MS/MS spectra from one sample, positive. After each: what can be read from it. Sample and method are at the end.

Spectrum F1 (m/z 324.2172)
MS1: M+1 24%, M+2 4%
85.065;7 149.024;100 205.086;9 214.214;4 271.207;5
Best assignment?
Composition C18H30NO4+; not identified further. Confidence 0.99. RT 54 s. CE 30.
Peak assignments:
  85.065 = C5H9O+
  149.024 = C8H5O3+

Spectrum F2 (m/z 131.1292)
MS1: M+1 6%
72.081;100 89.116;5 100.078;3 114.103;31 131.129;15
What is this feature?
Best structure, with high confidence: Agmatine, N=C(N)NCCCCN (C5H14N4, [M+H]+). Confidence 0.90. RT 54 s. CE 30.
Peak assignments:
  72.081 = C4H10N+ (*CCCCN)
  114.103 = C5H12N3+
  131.129 = C5H15N4+ (precursor)
Candidates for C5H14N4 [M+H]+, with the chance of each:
  Agmatine, N=C(N)NCCCCN (90%)
  other (10%)

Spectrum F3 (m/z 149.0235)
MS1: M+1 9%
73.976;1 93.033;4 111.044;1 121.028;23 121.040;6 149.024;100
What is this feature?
Composition C8H5O3+; not identified further. Confidence 1.00. RT 54 s. CE 30.
Peak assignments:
  93.033 = C6H5O+
  121.028 = C7H5O2+
  149.024 = C8H5O3+ (precursor)

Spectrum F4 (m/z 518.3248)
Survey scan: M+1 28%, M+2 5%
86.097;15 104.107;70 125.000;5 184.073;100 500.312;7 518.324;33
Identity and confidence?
[M+H]+ of LPC 18:3, C26H48NO7P (rule-based lipid annotation). RT 54 s. CE 30.
Peak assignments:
  86.097 = C5H12N+
  104.107 = C5H14NO+
  125.000 = C2H6O4P+
  184.073 = C5H15NO4P+
  518.324 = C26H49NO7P+ (precursor)

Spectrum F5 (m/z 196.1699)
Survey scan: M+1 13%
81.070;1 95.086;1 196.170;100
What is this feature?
Composition C12H22NO+; not identified further. Confidence 1.00. RT 54 s. CE 30.
Peak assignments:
  81.070 = C6H9+
  95.086 = C7H11+
  196.170 = C12H22NO+ (precursor)

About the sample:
Organism: Arabidopsis thaliana
Mass spectrometer: Thermo Q Exactive HF hybrid Orbitrap
Method: lipidomics, CSH C18, positive mode
Material: plant tissue
Project: Arabidopsis Nit1 knockout metabolomics
Accession: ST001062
